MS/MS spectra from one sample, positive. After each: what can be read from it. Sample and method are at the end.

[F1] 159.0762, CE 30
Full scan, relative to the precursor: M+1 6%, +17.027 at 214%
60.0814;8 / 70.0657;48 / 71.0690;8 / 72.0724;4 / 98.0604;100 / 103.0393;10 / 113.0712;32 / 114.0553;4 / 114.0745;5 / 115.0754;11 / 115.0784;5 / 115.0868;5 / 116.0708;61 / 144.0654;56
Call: The ion is C6H11N2O3+. (p = 1.00). Eluted at 11.2 min.
Peak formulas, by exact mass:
60.0814 = C3H10N+ loss of C3HNO3
70.0657 = C4H8N+ loss of C2H3NO3
98.0604 = C5H8NO+ loss of CH3NO2
103.0393 = C4H7O3+ loss of C2H4N2
113.0712 = C5H9N2O+ loss of CH2O2
114.0553 = C5H8NO2+ loss of CH3NO
115.0868 = C5H11N2O+ loss of CO2
116.0708 = C5H10NO2+ loss of HNCO

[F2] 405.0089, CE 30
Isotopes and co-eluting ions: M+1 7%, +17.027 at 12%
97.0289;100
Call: Level 2: Uridine 5'-diphosphate | C9H14N2O12P2 | [M+H]+ | C(OP(=O)(O)OP(=O)(O)O)C1OC(n2ccc(=O)[nH]c2=O)C(O)C1O. Eluted at 11.2 min.
Peak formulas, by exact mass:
97.0289 = C5H5O2+

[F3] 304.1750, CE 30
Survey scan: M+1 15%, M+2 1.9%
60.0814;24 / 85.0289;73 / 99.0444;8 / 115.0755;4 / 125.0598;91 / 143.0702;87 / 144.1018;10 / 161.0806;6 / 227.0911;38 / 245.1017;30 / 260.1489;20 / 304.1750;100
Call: [M+H]+ of CAR 7:1;O2, C14H25NO6 (rule-based lipid annotation). Eluted at 11.2 min.
Peak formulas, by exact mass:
60.0814 = C3H10N+
85.0289 = C4H5O2+
99.0444 = C5H7O2+
115.0755 = C6H11O2+
125.0598 = C7H9O2+
143.0702 = C7H11O3+
144.1018 = C7H14NO2+
161.0806 = C7H13O4+
227.0911 = C11H15O5+ loss of C3H11NO
245.1017 = C11H17O6+ loss of C3H9N
260.1489 = C12H22NO5+ loss of C2H4O
304.1750 = C14H26NO6+ (precursor)

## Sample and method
Organism or sample type: Mus musculus
Mass spectrometer: Thermo Q Exactive HF-X Orbitrap
Extract: acetonitrile/methanol/water 4/4/2
Method: HILIC positive mode
Material: Liver
Genotype: hepatic Pptc7 knockout
Treatment: fasting 18 h
Study: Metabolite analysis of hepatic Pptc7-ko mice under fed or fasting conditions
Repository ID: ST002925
